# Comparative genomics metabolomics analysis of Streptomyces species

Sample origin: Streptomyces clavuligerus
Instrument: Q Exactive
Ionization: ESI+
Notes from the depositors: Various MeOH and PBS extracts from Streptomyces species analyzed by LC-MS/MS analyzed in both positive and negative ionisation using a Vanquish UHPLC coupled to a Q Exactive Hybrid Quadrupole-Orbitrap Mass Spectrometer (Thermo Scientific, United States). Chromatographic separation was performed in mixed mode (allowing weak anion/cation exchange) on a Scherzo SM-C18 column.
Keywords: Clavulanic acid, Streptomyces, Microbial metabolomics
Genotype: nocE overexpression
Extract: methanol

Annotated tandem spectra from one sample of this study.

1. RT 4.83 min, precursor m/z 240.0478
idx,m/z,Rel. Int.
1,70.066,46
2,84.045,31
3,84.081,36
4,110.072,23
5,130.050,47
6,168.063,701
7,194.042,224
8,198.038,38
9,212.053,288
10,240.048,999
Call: The ion is C8H11NNaO6+. This ion alone may not settle the call.
Assigned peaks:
- 240.048: precursor
- 212.053: C7H11NNaO5+ loss of CO
- 198.038: C6H9NNaO5+ loss of C2H2O
- 194.042: C7H9NNaO4+ loss of CH2O2
- 168.063: C6H11NNaO3+ loss of C2O3
- 130.050: C5H8NO3+
- 84.081: C5H10N+
- 84.045: C4H6NO+
- 70.066: C4H8N+

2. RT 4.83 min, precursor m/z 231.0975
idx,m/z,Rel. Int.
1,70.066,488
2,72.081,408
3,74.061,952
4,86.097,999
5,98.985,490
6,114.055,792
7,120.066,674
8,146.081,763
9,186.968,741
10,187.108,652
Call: The ion is C9H15N2O5+.
Assigned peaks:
- 187.108: C8H15N2O3+ loss of CO2
- 146.081: C6H12NO3+ loss of C3H3NO2
- 120.066: C4H10NO3+
- 114.055: C5H8NO2+
- 86.097: C5H12N+
- 74.061: C3H8NO+
- 72.081: C4H10N+
- 70.066: C4H8N+

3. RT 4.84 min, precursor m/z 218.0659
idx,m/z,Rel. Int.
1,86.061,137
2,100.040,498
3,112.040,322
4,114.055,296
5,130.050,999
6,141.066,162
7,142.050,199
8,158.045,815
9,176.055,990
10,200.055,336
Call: Ion C8H12NO6+, likely [M+H]+ of C8H11NO6; structure open.
Assigned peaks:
- 200.055: C8H10NO5+ loss of H2O
- 176.055: C6H10NO5+ loss of C2H2O
- 158.045: C6H8NO4+ loss of C2H4O2
- 142.050: C6H8NO3+ loss of C2H4O3
- 130.050: C5H8NO3+ loss of C3H4O3
- 114.055: C5H8NO2+
- 112.040: C5H6NO2+
- 100.040: C4H6NO2+
- 86.061: C4H8NO+

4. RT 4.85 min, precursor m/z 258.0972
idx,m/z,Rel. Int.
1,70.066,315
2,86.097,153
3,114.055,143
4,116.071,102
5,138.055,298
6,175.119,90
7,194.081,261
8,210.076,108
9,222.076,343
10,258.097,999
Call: The ion is C11H16NO6+.
Assigned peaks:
- 258.097: precursor
- 222.076: C11H12NO4+ loss of 2 H2O
- 210.076: C10H12NO4+ loss of CH4O2
- 194.081: C10H12NO3+ loss of CH2O2 + H2O
- 138.055: C7H8NO2+
- 116.071: C5H10NO2+
- 114.055: C5H8NO2+
- 86.097: C5H12N+
- 70.066: C4H8N+

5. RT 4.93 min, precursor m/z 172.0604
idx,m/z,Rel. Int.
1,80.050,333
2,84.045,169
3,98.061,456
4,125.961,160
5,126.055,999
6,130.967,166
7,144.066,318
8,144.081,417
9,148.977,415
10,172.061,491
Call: The ion is C7H10NO4+.
Assigned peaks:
- 172.061: precursor
- 144.066: C6H10NO3+ loss of CO
- 126.055: C6H8NO2+ loss of CH2O2
- 98.061: C5H8NO+ loss of C2H2O3
- 84.045: C4H6NO+ loss of C3H4O3
- 80.050: C5H6N+ loss of C2H4O4

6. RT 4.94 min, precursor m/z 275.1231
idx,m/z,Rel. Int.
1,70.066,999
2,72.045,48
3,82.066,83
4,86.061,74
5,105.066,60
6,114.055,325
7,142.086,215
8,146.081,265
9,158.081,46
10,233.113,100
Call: Ion C11H19N2O6+, likely [M+H]+ of C11H18N2O6; structure open. Likely class: Carboxylic acids and derivatives.
Assigned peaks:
- 233.113: C9H17N2O5+ loss of C2H2O
- 158.081: C7H12NO3+
- 146.081: C6H12NO3+
- 142.086: C7H12NO2+
- 114.055: C5H8NO2+
- 105.066: C3H9N2O2+
- 86.061: C4H8NO+
- 82.066: C5H8N+
- 72.045: C3H6NO+
- 70.066: C4H8N+

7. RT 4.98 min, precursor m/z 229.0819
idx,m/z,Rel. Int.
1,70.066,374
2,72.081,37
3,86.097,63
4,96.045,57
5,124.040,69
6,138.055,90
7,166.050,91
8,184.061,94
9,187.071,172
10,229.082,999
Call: The ion is C9H13N2O5+.
Assigned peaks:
- 229.082: precursor
- 187.071: C7H11N2O4+ loss of C2H2O
- 184.061: C8H10NO4+ loss of CH3NO
- 166.050: C8H8NO3+ loss of CH5NO2
- 138.055: C7H8NO2+ loss of C2H5NO3
- 124.040: C6H6NO2+
- 96.045: C5H6NO+
- 72.081: C4H10N+
- 70.066: C4H8N+

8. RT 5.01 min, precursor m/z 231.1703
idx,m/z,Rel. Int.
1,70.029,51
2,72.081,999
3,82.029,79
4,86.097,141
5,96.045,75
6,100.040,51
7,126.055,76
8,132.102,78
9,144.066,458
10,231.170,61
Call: Ion C11H23N2O3+, likely [M+H]+ of C11H22N2O3; structure open. Likely class: Carboxylic acids and derivatives.
Assigned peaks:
- 231.170: precursor
- 144.066: C6H10NO3+ loss of C5H13N
- 132.102: C6H14NO2+ loss of C5H9NO
- 126.055: C6H8NO2+
- 100.040: C4H6NO2+
- 96.045: C5H6NO+
- 86.097: C5H12N+
- 82.029: C4H4NO+
- 72.081: C4H10N+
- 70.029: C3H4NO+

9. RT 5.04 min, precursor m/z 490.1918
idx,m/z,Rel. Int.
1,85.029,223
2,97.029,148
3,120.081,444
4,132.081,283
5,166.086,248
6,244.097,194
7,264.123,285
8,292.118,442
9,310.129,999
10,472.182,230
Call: The ion is C21H32NO12+.
Assigned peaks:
- 472.182: C21H30NO11+ loss of H2O
- 310.129: C15H20NO6+
- 292.118: C15H18NO5+
- 264.123: C14H18NO4+
- 244.097: C14H14NO3+
- 166.086: C9H12NO2+
- 132.081: C9H10N+
- 120.081: C8H10N+
- 97.029: C5H5O2+
- 85.029: C4H5O2+

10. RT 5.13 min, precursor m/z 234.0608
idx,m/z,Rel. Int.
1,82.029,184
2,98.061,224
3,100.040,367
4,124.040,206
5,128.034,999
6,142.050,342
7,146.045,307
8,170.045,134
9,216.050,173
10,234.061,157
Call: Ion C8H12NO7+, likely [M+H]+ of C8H11NO7; structure open. Likely class: Carboxylic acids and derivatives.
Assigned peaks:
- 234.061: precursor
- 216.050: C8H10NO6+ loss of H2O
- 170.045: C7H8NO4+ loss of CH2O2 + H2O
- 146.045: C5H8NO4+ loss of C3H4O3
- 142.050: C6H8NO3+ loss of C2H4O4
- 128.034: C5H6NO3+
- 124.040: C6H6NO2+
- 100.040: C4H6NO2+
- 98.061: C5H8NO+
- 82.029: C4H4NO+

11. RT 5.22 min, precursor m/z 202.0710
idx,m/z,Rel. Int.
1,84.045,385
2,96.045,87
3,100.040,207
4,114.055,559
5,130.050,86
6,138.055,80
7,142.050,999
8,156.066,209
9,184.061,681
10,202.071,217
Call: Level 3: related to the [M+H]+ ion of N-acetyl-dl-glutamic acid, CC(=O)NC(CCC(=O)O)C(=O)O, with +C (+12.0000 Da). Formula C8H11NO5, [M+H]+. The link is tentative.
Assigned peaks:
- 202.071: precursor
- 184.061: C8H10NO4+ loss of H2O
- 156.066: C7H10NO3+ loss of CH2O2
- 142.050: C6H8NO3+ loss of C2H4O2
- 138.055: C7H8NO2+ loss of CH2O2 + H2O
- 130.050: C5H8NO3+ loss of C3H4O2
- 114.055: C5H8NO2+ loss of C3H4O3
- 100.040: C4H6NO2+
- 96.045: C5H6NO+
- 84.045: C4H6NO+

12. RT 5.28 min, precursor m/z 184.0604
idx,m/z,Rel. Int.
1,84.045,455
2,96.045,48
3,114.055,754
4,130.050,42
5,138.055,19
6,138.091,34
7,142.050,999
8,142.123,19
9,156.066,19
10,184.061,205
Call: The ion is C8H10NO4+. Likely class: Carboxylic acids and derivatives.
Assigned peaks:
- 184.061: precursor
- 142.050: C6H8NO3+ loss of C2H2O
- 130.050: C5H8NO3+ loss of C3H2O
- 114.055: C5H8NO2+ loss of C3H2O2
- 96.045: C5H6NO+ loss of C3H4O3
- 84.045: C4H6NO+

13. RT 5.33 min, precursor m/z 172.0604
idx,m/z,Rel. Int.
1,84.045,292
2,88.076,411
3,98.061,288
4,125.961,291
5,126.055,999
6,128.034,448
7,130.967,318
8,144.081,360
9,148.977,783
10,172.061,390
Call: The ion is C7H10NO4+.
Assigned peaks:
- 172.061: precursor
- 128.034: C5H6NO3+ loss of C2H4O
- 126.055: C6H8NO2+ loss of CH2O2
- 98.061: C5H8NO+ loss of C2H2O3
- 88.076: C4H10NO+ loss of C3O3
- 84.045: C4H6NO+ loss of C3H4O3

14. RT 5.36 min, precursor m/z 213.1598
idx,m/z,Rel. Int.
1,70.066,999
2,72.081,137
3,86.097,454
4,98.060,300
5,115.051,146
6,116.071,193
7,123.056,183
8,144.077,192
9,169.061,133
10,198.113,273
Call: The ion is C11H21N2O2+. Likely class: Carboxylic acids and derivatives.
Assigned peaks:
- 116.071: C5H10NO2+ loss of C6H11N
- 115.051: C4H7N2O2+ loss of C7H14
- 98.060: C5H8NO+
- 86.097: C5H12N+
- 72.081: C4H10N+
- 70.066: C4H8N+

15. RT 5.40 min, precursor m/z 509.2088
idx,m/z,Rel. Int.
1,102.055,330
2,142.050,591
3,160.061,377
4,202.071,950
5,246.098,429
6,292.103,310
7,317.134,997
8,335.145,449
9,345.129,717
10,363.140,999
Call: Ion C19H33N4O12+, likely [M+H]+ of C19H32N4O12; structure open. Likely class: Carboxylic acids and derivatives.
Assigned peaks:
- 363.140: C14H23N2O9+
- 345.129: C14H21N2O8+
- 335.145: C13H23N2O8+
- 317.134: C13H21N2O7+
- 292.103: C11H18NO8+
- 246.098: C10H16NO6+
- 202.071: C8H12NO5+
- 160.061: C6H10NO4+
- 142.050: C6H8NO3+
- 102.055: C4H8NO2+

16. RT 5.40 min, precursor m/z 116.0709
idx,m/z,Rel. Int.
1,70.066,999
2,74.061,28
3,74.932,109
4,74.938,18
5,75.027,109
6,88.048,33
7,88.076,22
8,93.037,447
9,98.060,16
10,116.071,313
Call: Ion C5H10NO2+, likely [M+H]+ of C5H9NO2; structure open. Likely class: Carboxylic acids and derivatives.
Possible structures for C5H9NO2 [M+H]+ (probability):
- Proline, O=C(O)C1CCCN1: 36%
- 2-(prop-1-enylamino)acetic acid, CC=CNCC(=O)O: 11%
- 2-iminopentanoic acid, CCCC(=N)C(=O)O: 3%
- other: 50%
Assigned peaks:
- 116.071: precursor
- 70.066: C4H8N+ loss of CH2O2

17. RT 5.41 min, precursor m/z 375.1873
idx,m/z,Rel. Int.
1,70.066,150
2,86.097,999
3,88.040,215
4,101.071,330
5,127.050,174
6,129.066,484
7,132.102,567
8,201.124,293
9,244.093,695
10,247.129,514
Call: Ion C15H27N4O7+, likely [M+H]+ of C15H26N4O7; structure open. Likely class: Polypeptides.
Assigned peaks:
- 247.129: C10H19N2O5+
- 244.093: C9H14N3O5+
- 201.124: C9H17N2O3+
- 132.102: C6H14NO2+
- 129.066: C5H9N2O2+
- 127.050: C5H7N2O2+
- 101.071: C4H9N2O+
- 88.040: C3H6NO2+
- 86.097: C5H12N+
- 70.066: C4H8N+

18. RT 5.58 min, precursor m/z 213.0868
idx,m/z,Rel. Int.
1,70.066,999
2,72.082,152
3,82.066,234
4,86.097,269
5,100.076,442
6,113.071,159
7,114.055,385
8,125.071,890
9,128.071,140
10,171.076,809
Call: Ion C9H13N2O4+, likely [M+H]+ of C9H12N2O4; structure open. Likely class: Carboxylic acids and derivatives.
Assigned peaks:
- 171.076: C7H11N2O3+ loss of C2H2O
- 128.071: C6H10NO2+ loss of C3H3NO2
- 125.071: C6H9N2O+ loss of C3H4O3
- 114.055: C5H8NO2+ loss of C4H5NO2
- 113.071: C5H9N2O+
- 100.076: C5H10NO+
- 82.066: C5H8N+
- 72.082: C4H10N+
- 70.066: C4H8N+

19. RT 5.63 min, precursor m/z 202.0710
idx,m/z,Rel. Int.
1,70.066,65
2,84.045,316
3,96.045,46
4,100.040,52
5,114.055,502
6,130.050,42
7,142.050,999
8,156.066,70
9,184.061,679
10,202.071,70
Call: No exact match. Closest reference: N-acetyl-dl-glutamic acid, CC(=O)NC(CCC(=O)O)C(=O)O ([M+H]+ 190.0710), shifted by +12.0000 (+C). Ion C8H12NO5+, neutral C8H11NO5. Treat the relationship as a lead only.
Assigned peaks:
- 202.071: precursor
- 184.061: C8H10NO4+ loss of H2O
- 156.066: C7H10NO3+ loss of CH2O2
- 142.050: C6H8NO3+ loss of C2H4O2
- 130.050: C5H8NO3+ loss of C3H4O2
- 114.055: C5H8NO2+ loss of C3H4O3
- 100.040: C4H6NO2+
- 96.045: C5H6NO+
- 84.045: C4H6NO+
- 70.066: C4H8N+

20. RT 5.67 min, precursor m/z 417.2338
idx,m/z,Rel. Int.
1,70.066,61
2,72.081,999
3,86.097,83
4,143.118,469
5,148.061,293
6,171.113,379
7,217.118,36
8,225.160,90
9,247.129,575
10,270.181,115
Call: Ion C18H33N4O7+, likely [M+H]+ of C18H32N4O7; structure open. Likely class: Polypeptides.
Possible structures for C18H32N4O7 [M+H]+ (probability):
- CC(C)CC(NC(=O)CN)C(=O)NC(C(=O)NC(CCC(=O)O)C(=O)O)C(C)C (in silico): 10%
- CCC(C)C(NC(=O)CN)C(=O)NC(C(=O)NC(CCC(=O)O)C(=O)O)C(C)C (in silico): 3%
- other: 87%
Assigned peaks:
- 270.181: C13H24N3O3+
- 247.129: C10H19N2O5+
- 225.160: C12H21N2O2+
- 171.113: C8H15N2O2+
- 148.061: C5H10NO4+
- 143.118: C7H15N2O+
- 86.097: C5H12N+
- 72.081: C4H10N+
- 70.066: C4H8N+

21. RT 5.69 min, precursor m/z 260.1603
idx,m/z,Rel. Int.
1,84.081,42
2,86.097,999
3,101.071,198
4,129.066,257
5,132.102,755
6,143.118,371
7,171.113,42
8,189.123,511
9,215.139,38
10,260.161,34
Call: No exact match. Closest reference: Gly-Ile, CCC(C)C(NC(=O)CN)C(=O)O ([M+H]+ 189.1234), shifted by +71.0371 (+C3H5NO). Likely C11H21N3O4, observed as [M+H]+. The formula is firmer than the structure.
Assigned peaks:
- 260.161: precursor
- 215.139: C10H19N2O3+ loss of CH3NO
- 189.123: C8H17N2O3+ loss of C3H5NO
- 171.113: C8H15N2O2+ loss of C3H7NO2
- 143.118: C7H15N2O+
- 132.102: C6H14NO2+
- 86.097: C5H12N+
- 84.081: C5H10N+

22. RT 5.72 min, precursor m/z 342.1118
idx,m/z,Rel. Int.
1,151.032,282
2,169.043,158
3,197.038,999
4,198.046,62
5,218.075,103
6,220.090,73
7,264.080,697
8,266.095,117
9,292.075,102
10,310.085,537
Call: Ion C14H20N3O5S+, likely [M+H]+ of C14H19N3O5S; structure open.
Assigned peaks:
- 310.085: C13H16N3O4S+ loss of CH4O
- 292.075: C13H14N3O3S+ loss of CH6O2
- 266.095: C12H16N3O2S+ loss of C2H4O3
- 264.080: C12H14N3O2S+ loss of C2H6O3
- 220.090: C11H14N3S+
- 218.075: C11H12N3S+
- 197.038: C8H9N2O2S+
- 169.043: C7H9N2OS+
- 151.032: C7H7N2S+

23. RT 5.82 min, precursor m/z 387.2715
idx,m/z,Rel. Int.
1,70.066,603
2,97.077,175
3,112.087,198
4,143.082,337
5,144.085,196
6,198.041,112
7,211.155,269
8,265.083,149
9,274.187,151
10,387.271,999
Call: Ion C17H35N6O4+, likely [M+H]+ of C17H34N6O4; structure open. Likely class: Polypeptides.
Possible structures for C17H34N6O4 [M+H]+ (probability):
- Arg-Val-Ile, CCC(C)C(NC(=O)C(NC(=O)C(N)CCCN=C(N)N)C(C)C)C(=O)O: 16%
- Arg-Val-Leu, CC(C)CC(NC(=O)C(NC(=O)C(N)CCCN=C(N)N)C(C)C)C(=O)O: 5%
- other: 79%
Assigned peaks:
- 387.271: precursor
- 274.187: C11H24N5O3+
- 211.155: C10H19N4O+
- 143.082: C6H11N2O2+
- 112.087: C5H10N3+
- 97.077: C5H9N2+
- 70.066: C4H8N+

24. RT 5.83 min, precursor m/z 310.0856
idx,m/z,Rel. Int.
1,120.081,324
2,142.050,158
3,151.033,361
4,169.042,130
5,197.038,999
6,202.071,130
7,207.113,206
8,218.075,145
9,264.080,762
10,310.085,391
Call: Ion C13H16N3O4S+, likely [M+H]+ of C13H15N3O4S; structure open.
Assigned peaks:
- 310.085: precursor
- 264.080: C12H14N3O2S+ loss of CH2O2
- 218.075: C11H12N3S+ loss of C2H4O4
- 207.113: C11H15N2O2+
- 197.038: C8H9N2O2S+
- 151.033: C7H7N2S+
- 142.050: C6H8NO3+
- 120.081: C8H10N+

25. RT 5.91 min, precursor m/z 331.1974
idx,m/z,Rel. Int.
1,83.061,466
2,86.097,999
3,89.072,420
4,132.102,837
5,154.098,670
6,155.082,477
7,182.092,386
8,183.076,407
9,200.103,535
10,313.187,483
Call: Ion C14H27N4O5+, likely [M+H]+ of C14H26N4O5; structure open.
Possible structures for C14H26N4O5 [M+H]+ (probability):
- Gln-Ala-Leu, CC(C)CC(NC(=O)C(C)NC(=O)C(N)CCC(N)=O)C(=O)O: 11%
- other: 89%
Assigned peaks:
- 313.187: C14H25N4O4+ loss of H2O
- 200.103: C8H14N3O3+
- 183.076: C8H11N2O3+
- 182.092: C8H12N3O2+
- 155.082: C7H11N2O2+
- 154.098: C7H12N3O+
- 132.102: C6H14NO2+
- 89.072: C3H9N2O+
- 86.097: C5H12N+
- 83.061: C4H7N2+

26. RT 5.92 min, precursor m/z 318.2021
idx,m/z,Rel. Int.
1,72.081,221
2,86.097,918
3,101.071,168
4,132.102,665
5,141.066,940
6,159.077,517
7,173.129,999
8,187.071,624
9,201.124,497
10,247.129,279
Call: Ion C14H28N3O5+, likely [M+H]+ of C14H27N3O5; structure open. Likely class: Polypeptides.
Possible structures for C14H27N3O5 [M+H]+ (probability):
- Thr-Val-Val, CC(C)C(NC(=O)C(NC(=O)C(N)C(C)O)C(C)C)C(=O)O: 15%
- Ser-Leu-Val, CC(C)CC(NC(=O)C(N)CO)C(=O)NC(C(=O)O)C(C)C: 3%
- other: 82%
Assigned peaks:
- 247.129: C10H19N2O5+ loss of C4H9N
- 201.124: C9H17N2O3+
- 187.071: C7H11N2O4+
- 173.129: C8H17N2O2+
- 159.077: C6H11N2O3+
- 141.066: C6H9N2O2+
- 132.102: C6H14NO2+
- 101.071: C4H9N2O+
- 86.097: C5H12N+
- 72.081: C4H10N+

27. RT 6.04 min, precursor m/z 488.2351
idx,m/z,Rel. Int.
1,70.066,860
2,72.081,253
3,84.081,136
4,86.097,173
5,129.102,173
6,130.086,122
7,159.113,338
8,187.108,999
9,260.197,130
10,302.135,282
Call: Ion C20H34N5O9+, likely [M+H]+ of C20H33N5O9; structure open. Likely class: Polypeptides.
Assigned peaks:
- 302.135: C12H20N3O6+
- 260.197: C12H26N3O3+
- 187.108: C8H15N2O3+
- 159.113: C7H15N2O2+
- 130.086: C6H12NO2+
- 129.102: C6H13N2O+
- 86.097: C5H12N+
- 84.081: C5H10N+
- 72.081: C4H10N+
- 70.066: C4H8N+

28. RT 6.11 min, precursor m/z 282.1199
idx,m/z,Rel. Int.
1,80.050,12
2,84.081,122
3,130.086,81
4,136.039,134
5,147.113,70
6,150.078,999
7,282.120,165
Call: The ion is C11H16N5O4+.
Assigned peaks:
- 282.120: precursor
- 150.078: C6H8N5+
- 136.039: C7H6NO2+
- 130.086: C6H12NO2+
- 84.081: C5H10N+

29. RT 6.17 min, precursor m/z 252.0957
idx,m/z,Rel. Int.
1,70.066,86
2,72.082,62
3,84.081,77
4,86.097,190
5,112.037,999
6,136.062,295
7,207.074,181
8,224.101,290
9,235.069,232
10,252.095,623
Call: The ion is C9H15N3NaO4+. Likely class: Carboxylic acids and derivatives. This ion alone may not settle the call.
Assigned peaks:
- 252.095: precursor
- 235.069: C9H12N2NaO4+ loss of NH3
- 224.101: C8H15N3NaO3+ loss of CO
- 207.074: C8H12N2NaO3+ loss of CH3NO
- 112.037: C3H7NNaO2+
- 86.097: C5H12N+
- 84.081: C5H10N+
- 72.082: C4H10N+
- 70.066: C4H8N+

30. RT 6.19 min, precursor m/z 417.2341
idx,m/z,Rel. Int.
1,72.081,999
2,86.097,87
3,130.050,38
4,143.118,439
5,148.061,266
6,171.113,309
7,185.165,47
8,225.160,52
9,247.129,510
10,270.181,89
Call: Ion C18H33N4O7+, likely [M+H]+ of C18H32N4O7; structure open. Likely class: Polypeptides.
Possible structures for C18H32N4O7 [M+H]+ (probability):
- CC(C)CC(NC(=O)CN)C(=O)NC(C(=O)NC(CCC(=O)O)C(=O)O)C(C)C (in silico): 10%
- CCC(C)C(NC(=O)CN)C(=O)NC(C(=O)NC(CCC(=O)O)C(=O)O)C(C)C (in silico): 3%
- other: 87%
Assigned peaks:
- 270.181: C13H24N3O3+
- 247.129: C10H19N2O5+
- 225.160: C12H21N2O2+
- 185.165: C10H21N2O+
- 171.113: C8H15N2O2+
- 148.061: C5H10NO4+
- 143.118: C7H15N2O+
- 86.097: C5H12N+
- 72.081: C4H10N+

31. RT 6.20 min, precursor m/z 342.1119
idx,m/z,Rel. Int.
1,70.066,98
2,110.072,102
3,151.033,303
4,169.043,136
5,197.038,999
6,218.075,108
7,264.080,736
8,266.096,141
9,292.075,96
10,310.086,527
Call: Ion C14H20N3O5S+, likely [M+H]+ of C14H19N3O5S; structure open.
Assigned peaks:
- 310.086: C13H16N3O4S+ loss of CH4O
- 266.096: C12H16N3O2S+ loss of C2H4O3
- 264.080: C12H14N3O2S+ loss of C2H6O3
- 218.075: C11H12N3S+
- 197.038: C8H9N2O2S+
- 169.043: C7H9N2OS+
- 151.033: C7H7N2S+
- 110.072: C5H8N3+
- 70.066: C4H8N+

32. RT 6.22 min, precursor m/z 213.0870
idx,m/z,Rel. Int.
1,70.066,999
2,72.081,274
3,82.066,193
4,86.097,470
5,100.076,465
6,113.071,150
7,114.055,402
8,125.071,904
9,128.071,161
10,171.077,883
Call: Ion C9H13N2O4+, likely [M+H]+ of C9H12N2O4; structure open. Likely class: Carboxylic acids and derivatives.
Assigned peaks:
- 171.077: C7H11N2O3+ loss of C2H2O
- 128.071: C6H10NO2+ loss of C3H3NO2
- 125.071: C6H9N2O+ loss of C3H4O3
- 114.055: C5H8NO2+ loss of C4H5NO2
- 113.071: C5H9N2O+
- 100.076: C5H10NO+
- 82.066: C5H8N+
- 72.081: C4H10N+
- 70.066: C4H8N+

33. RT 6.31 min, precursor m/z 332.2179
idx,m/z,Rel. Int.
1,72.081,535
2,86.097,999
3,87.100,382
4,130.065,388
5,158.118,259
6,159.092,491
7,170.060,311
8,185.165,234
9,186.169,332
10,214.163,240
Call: Ion C15H30N3O5+, likely [M+H]+ of C15H29N3O5; structure open.
Assigned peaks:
- 185.165: C10H21N2O+
- 170.060: C11H8NO+
- 159.092: C10H11N2+
- 158.118: C8H16NO2+
- 130.065: C9H8N+
- 86.097: C5H12N+
- 72.081: C4H10N+

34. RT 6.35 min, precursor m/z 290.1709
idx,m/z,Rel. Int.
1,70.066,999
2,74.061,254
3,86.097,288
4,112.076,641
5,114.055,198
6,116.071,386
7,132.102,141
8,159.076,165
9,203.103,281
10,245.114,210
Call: Tentative composition C12H24N3O5+.
Assigned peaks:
- 245.114: C10H17N2O5+ loss of C2H7N
- 203.103: C8H15N2O4+ loss of C4H9NO
- 159.076: C6H11N2O3+
- 132.102: C6H14NO2+
- 116.071: C5H10NO2+
- 114.055: C5H8NO2+
- 112.076: C6H10NO+
- 86.097: C5H12N+
- 74.061: C3H8NO+
- 70.066: C4H8N+

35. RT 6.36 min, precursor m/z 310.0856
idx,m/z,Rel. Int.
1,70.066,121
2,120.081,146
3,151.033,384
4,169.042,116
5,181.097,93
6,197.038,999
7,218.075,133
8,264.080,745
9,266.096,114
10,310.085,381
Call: Ion C13H16N3O4S+, likely [M+H]+ of C13H15N3O4S; structure open.
Assigned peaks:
- 310.085: precursor
- 266.096: C12H16N3O2S+ loss of CO2
- 264.080: C12H14N3O2S+ loss of CH2O2
- 218.075: C11H12N3S+ loss of C2H4O4
- 197.038: C8H9N2O2S+
- 181.097: C9H13N2O2+
- 151.033: C7H7N2S+
- 120.081: C8H10N+
- 70.066: C4H8N+

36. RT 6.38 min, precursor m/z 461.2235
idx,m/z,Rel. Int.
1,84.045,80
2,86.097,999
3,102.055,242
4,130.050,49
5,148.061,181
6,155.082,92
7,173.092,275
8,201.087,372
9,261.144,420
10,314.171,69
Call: Ion C19H33N4O9+, likely [M+H]+ of C19H32N4O9; structure open. Likely class: Polypeptides.
Assigned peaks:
- 314.171: C14H24N3O5+
- 261.144: C11H21N2O5+
- 201.087: C8H13N2O4+
- 173.092: C7H13N2O3+
- 155.082: C7H11N2O2+
- 148.061: C5H10NO4+
- 130.050: C5H8NO3+
- 102.055: C4H8NO2+
- 86.097: C5H12N+
- 84.045: C4H6NO+

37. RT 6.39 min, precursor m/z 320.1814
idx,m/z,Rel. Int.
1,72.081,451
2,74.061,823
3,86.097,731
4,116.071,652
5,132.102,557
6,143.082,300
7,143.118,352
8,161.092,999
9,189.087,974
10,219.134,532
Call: Ion C13H26N3O6+, likely [M+H]+ of C13H25N3O6; structure open. Likely class: Polypeptides.
Assigned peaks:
- 219.134: C9H19N2O4+
- 189.087: C7H13N2O4+
- 161.092: C6H13N2O3+
- 143.118: C7H15N2O+
- 143.082: C6H11N2O2+
- 132.102: C6H14NO2+
- 116.071: C5H10NO2+
- 86.097: C5H12N+
- 74.061: C3H8NO+
- 72.081: C4H10N+

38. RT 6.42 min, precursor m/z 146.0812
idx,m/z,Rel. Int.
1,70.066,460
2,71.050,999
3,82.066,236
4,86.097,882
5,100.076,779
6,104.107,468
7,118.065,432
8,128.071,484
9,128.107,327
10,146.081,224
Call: Ion C6H12NO3+, likely [M+H]+ of C6H11NO3; structure open.
Assigned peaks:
- 146.081: precursor
- 128.071: C6H10NO2+ loss of H2O
- 100.076: C5H10NO+ loss of CH2O2
- 82.066: C5H8N+ loss of CH2O2 + H2O
- 71.050: C4H7O+ loss of C2H5NO2
- 70.066: C4H8N+ loss of C2H4O3
